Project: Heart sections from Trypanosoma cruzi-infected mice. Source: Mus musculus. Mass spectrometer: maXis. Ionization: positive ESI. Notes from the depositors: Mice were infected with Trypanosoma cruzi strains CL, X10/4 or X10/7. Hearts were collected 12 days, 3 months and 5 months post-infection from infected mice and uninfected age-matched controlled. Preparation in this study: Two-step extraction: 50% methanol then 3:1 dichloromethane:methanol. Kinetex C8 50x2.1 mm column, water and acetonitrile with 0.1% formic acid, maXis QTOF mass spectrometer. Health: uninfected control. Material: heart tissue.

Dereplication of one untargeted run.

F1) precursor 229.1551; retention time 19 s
[96.081,9.9] C6H10N+; [114.056,12.0] C5H8NO2+; [114.091,6.0] C6H12NO+; [116.071,2.6] C5H10NO2+; [124.075,3.5] C7H10NO+; [126.091,2.4] C7H12NO+; [142.086,51.3] C7H12NO2+ (C4H9NO lost); [143.083,3.0]; [170.084,5.0]; [229.155,100.0] precursor
Call: Composition C11H21N2O3+; not identified further. Estimated probability 0.99.
Possible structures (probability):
  Tmap, CC(C(=O)N1CCCC1C(=O)[O-])[N+](C)(C)C as [M]+ 0.39
  C[N+](C)(C)CCC(=O)N1CCCC1C(=O)O as [M]+ (in silico) 0.03
  none of these 0.58

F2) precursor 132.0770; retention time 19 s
[87.055,11.6] C3H7N2O+ (CH3NO lost); [87.079,5.8]; [90.055,100.0] C3H8NO2+ (CH2N2 lost); [114.066,6.4] C4H8N3O+ (H2O lost); [132.077,87.7] precursor
Call: Putatively Creatine (C4H9N3O2, [M+H]+): CN(CC(=O)O)C(=N)N A positional isomer or stereoisomer could give the same spectrum. Class: Organic acids and derivatives > Carboxylic acids and derivatives.

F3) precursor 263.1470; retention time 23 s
[85.028,18.4] C4H5O2+; [90.055,72.4] C3H8NO2+; [122.069,5.0]; [132.077,100.0] C4H10N3O2+; [133.079,7.2]
Call: Composition C8H19N6O4+; not identified further. Class: Carboxylic acids and derivatives. Estimated probability 1.00.

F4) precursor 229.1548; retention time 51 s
[96.081,12.1] C6H10N+; [98.061,3.8] C5H8NO+; [114.055,15.9] C5H8NO2+; [124.078,5.4]; [142.086,81.9] C7H12NO2+ (C4H9NO lost); [143.090,5.6]; [229.154,100.0] precursor
Call: Composition C11H21N2O3+; not identified further. Estimated probability 0.99.
Possible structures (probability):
  Tmap, CC(C(=O)N1CCCC1C(=O)[O-])[N+](C)(C)C as [M]+ 0.40
  C[N+](C)(C)CCC(=O)N1CCCC1C(=O)O as [M]+ (in silico) 0.03
  none of these 0.57

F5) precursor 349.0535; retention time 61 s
[94.037,7.6]; [97.025,7.1]; [103.057,4.0]; [119.037,11.5]; [120.082,13.3] C8H10N+; [121.085,6.8]; [136.062,20.6] C4H10NO4+; [137.046,100.0]
Call: Ion C10H14N4O8P+, likely [M+H]+ of C10H13N4O8P; structure open. Estimated probability 1.00.
Possible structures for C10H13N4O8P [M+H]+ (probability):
  Inosine-5'-monophosphate, O=c1nc[nH]c2c1ncn2C1OC(COP(=O)(O)O)C(O)C1O 0.46
  inosine 3'-monophosphate, O=P(O)(O)OC1C(CO)OC(n2cnc3c(O)ncnc32)C1O 0.07
  Inosine 2'-phosphate, O=c1nc[nH]c2c1ncn2C1OC(CO)C(O)C1OP(=O)(O)O 0.04
  none of these 0.43

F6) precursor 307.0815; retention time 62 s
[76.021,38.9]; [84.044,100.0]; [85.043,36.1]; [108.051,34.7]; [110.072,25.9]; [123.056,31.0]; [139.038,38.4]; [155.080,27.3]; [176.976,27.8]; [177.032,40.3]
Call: Unknown.

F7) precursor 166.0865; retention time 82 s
[77.040,8.3] C6H5+ (C3H7NO2 lost); [80.060,7.7]; [84.959,20.7]; [93.070,11.5] C7H9+ (C2H3NO2 lost); [100.945,14.0]; [103.055,29.0] C8H7+ (CH5NO2 lost); [118.944,11.0]; [120.080,100.0] C8H10N+ (CH2O2 lost); [121.084,13.0]; [124.087,14.8]
Call: Ion C9H12NO2+, likely [M+H]+ of C9H11NO2; structure open. Estimated probability 0.91.
Possible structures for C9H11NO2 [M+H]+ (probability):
  Phenylalanine, NC(Cc1ccccc1)C(=O)O 0.10
  none of these 0.90

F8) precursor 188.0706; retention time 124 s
[90.947,33.5]; [91.055,19.1] C7H7+ (C4H3NO2 lost); [97.972,22.0]; [113.963,32.8]; [118.066,100.0] C8H8N+ (C3H2O2 lost); [118.941,22.5]; [142.066,28.0] C10H8N+ (CH2O2 lost); [143.073,72.3]; [144.079,35.2]; [146.060,30.2] C9H8NO+ (C2H2O lost)
Call: Composition C11H10NO2+; not identified further. Estimated probability 0.99.

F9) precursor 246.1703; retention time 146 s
[81.033,15.2] C5H5O+; [81.043,11.7]; [85.029,100.0] C4H5O2+; [86.032,22.5]; [86.097,22.5] C5H12N+; [108.068,13.7]; [131.059,10.5]; [135.043,8.0] C8H7O2+; [158.101,9.4]; [187.091,11.5]
Call: Composition C12H24NO4+; not identified further. Estimated probability 0.94.

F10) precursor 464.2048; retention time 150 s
[76.022,76.9] C2H6NS+; [83.049,26.1] C5H7O+; [84.044,100.0] C4H6NO+; [85.041,29.3] C3H5N2O+; [86.096,30.4] C5H12N+; [120.080,20.6] C8H10N+; [139.112,39.1] C9H15O+; [177.033,30.3]; [179.050,21.3]; [184.075,25.1]
Call: Ion C19H34N3O8S+, likely [M+H]+ of C19H33N3O8S; structure open. Class: Carboxylic acids and derivatives. Estimated probability 0.96.
Possible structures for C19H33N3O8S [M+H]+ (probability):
  GSHNA, CCCCCC1OC(O)CC1SCC(NC(=O)CCC(N)C(=O)O)C(=O)NCC(=O)O 0.30
  4-hydroxynonenal glutathione, CCCCCC(O)C(CC=O)SCC(NC(=O)CCC(N)C(=O)O)C(=O)NCC(=O)O 0.21
  none of these 0.49

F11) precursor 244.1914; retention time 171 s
[79.056,38.5]; [81.069,57.6] C6H9+; [83.086,66.5] C6H11+; [93.070,27.0] C7H9+; [95.085,31.4] C7H11+; [180.176,35.4] C12H22N+ (CH2O2 + H2O lost); [181.159,32.5] C12H21O+ (CH5NO2 lost); [208.171,29.8] C13H22NO+ (2 H2O lost); [226.178,100.0] C13H24NO2+ (H2O lost); [227.177,22.0]
Call: Ion C13H26NO3+, likely [M+H]+ of C13H25NO3; structure open. Estimated probability 0.96.
Possible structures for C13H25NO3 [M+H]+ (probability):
  13-amino-13-oxotridecanoic acid, NC(=O)CCCCCCCCCCCC(=O)O (in silico) 0.09
  12-formamidododecanoic acid, O=CNCCCCCCCCCCCC(=O)O 0.04
  none of these 0.87

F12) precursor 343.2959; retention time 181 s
[79.054,5.6] C6H7+; [81.033,6.2] C5H5O+; [81.071,6.7] C6H9+; [85.028,8.5] C4H5O2+; [93.070,7.1] C7H9+; [95.086,11.2] C7H11+; [105.070,10.3] C8H9+; [109.104,6.4]; [240.234,100.0] C15H30NO+; [241.234,18.5]
Call: Composition C19H39N2O3+; not identified further. Estimated probability 1.00.

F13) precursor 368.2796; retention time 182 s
[79.054,11.8] C6H7+; [81.070,14.2] C6H9+; [85.028,100.0] C4H5O2+; [91.054,13.2] C7H7+; [93.069,11.2] C7H9+; [95.084,13.6] C7H11+; [105.070,11.3] C8H9+; [117.074,11.6]; [366.195,9.0]; [368.283,55.5] precursor
Call: Composition C21H38NO4+; not identified further. Class: Fatty Acyls. Estimated probability 0.97.

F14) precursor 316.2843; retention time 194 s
[79.055,57.0] C6H7+; [81.070,96.8] C6H9+; [83.085,46.4] C6H11+; [91.054,48.0] C7H7+; [93.066,34.0]; [95.086,100.0] C7H11+; [105.069,28.1] C8H9+; [109.101,41.1] C8H13+; [119.085,28.5] C9H11+; [133.103,26.2]
Call: Composition C18H38NO3+; not identified further. Estimated probability 0.99.

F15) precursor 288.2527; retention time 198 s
[79.054,17.5] C6H7+; [81.070,45.3] C6H9+; [88.074,100.0] C4H10NO+; [91.056,32.7] C7H7+; [93.070,18.1] C7H9+; [106.087,73.7] C4H12NO2+; [117.075,21.1]; [121.067,19.6]; [227.202,38.6] C14H27O2+ (C2H7NO lost); [239.169,18.1]
Call: Composition C16H34NO3+; not identified further. Estimated probability 0.97.
Possible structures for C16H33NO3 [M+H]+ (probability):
  Lauryl diethanolamide, CCCCCCCCCCCC(=O)N(CCO)CCO 0.26
  none of these 0.74

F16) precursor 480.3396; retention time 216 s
[86.096,97.3] C5H12N+; [98.983,34.5] H4O4P+; [104.107,59.7] C5H14NO+; [125.000,89.5] C2H6O4P+; [126.003,5.7]; [166.063,11.4] C5H13NO3P+; [181.026,12.9] C5H10O5P+; [184.073,100.0] C5H15NO4P+; [339.291,16.9] C21H39O3+; [480.344,39.6] precursor
Call: Ion C24H51NO6P+, likely [M+H]+ of C24H50NO6P; structure open. Class: Glycerophospholipids. Estimated probability 0.94.

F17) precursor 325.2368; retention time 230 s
[79.054,21.7] C6H7+; [81.069,45.3] C6H9+; [91.053,9.2] C7H7+; [93.067,12.8]; [95.050,8.9] C6H7O+; [95.083,8.7]; [97.102,17.5] C7H13+; [109.100,14.2] C8H13+; [161.095,8.4] C11H13O+; [293.211,100.0] C18H29O3+ (CH4O lost)
Call: Tentative composition C19H33O4+. Estimated probability 0.83.

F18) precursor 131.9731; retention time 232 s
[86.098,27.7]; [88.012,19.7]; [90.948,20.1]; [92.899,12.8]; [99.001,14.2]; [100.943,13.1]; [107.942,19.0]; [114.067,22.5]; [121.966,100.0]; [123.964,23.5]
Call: Unassigned.

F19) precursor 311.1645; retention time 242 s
[79.054,9.1] C6H7+; [91.054,15.1] C7H7+; [93.070,10.5] C7H9+; [105.045,14.9]; [118.078,16.1]; [135.045,82.2] C8H7O2+; [146.072,15.6]; [161.097,100.0] C11H13O+; [162.100,11.1]; [177.055,12.0] C10H9O3+
Call: Formula C20H22O3, ion [M+H]+. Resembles Avobenzone (COc1ccc(C(=O)CC(=O)c2ccc(C(C)(C)C)cc2)cc1) but not peak for peak; possibly an isomer. Belongs to Linear 1,3-diarylpropanoids.

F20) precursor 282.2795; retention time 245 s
[79.054,61.7] C6H7+; [83.085,58.8] C6H11+; [86.059,48.4] C4H8NO+; [91.055,27.4] C7H7+; [93.069,25.0] C7H9+; [95.086,35.4] C7H11+; [97.066,32.4] C6H9O+; [97.101,42.0] C7H13+; [111.077,18.3]; [282.278,100.0] precursor
Call: Composition C18H36NO+; not identified further. Estimated probability 0.96.

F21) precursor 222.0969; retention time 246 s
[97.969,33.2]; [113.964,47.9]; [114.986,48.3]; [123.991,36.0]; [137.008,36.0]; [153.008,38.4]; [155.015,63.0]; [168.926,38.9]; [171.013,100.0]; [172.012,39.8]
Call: Not annotated.

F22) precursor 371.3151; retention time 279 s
[79.056,6.2] C6H7+; [81.069,6.1] C6H9+; [83.050,89.7] C5H7O+; [101.060,100.0] C5H9O2+; [105.068,8.8]; [111.043,35.2] C6H7O2+; [129.054,42.4] C6H9O3+; [241.178,6.5] C14H25O3+; [259.194,6.7]; [369.428,29.6]
Call: Composition C22H43O4+; not identified further. Estimated probability 0.96.

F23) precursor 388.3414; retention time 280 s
[83.049,47.1] C5H7O+; [101.060,100.0] C5H9O2+; [111.044,44.6] C6H7O2+; [121.028,11.8]; [129.054,28.5] C6H9O3+; [130.057,4.9]; [149.024,59.6]; [241.179,7.3]; [259.189,5.0] C14H27O4+
Call: Composition C22H46NO4+; not identified further. This ion alone may not settle the call. Estimated probability 0.98.

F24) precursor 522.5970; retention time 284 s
[86.061,6.9]; [86.097,5.3] C5H12N+; [104.105,3.5]; [125.000,2.5]; [184.072,3.9]; [268.302,2.5] C18H38N+; [270.316,15.6] C18H40N+; [298.348,18.4] C20H44N+; [299.354,3.0]; [522.598,100.0] precursor
Call: Composition C36H76N+; not identified further. Class: Organonitrogen compounds. Estimated probability 0.90.

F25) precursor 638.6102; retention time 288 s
[85.101,8.1] C6H13+; [86.096,7.0]; [95.088,11.9]; [184.074,11.6]; [283.264,100.0] C18H35O2+; [284.269,17.1]; [309.277,7.7] C20H37O2+; [311.295,79.8] C20H39O2+; [312.296,14.9]; [638.607,19.5] precursor
Call: Composition C40H80NO4+; not identified further. Estimated probability 0.95.
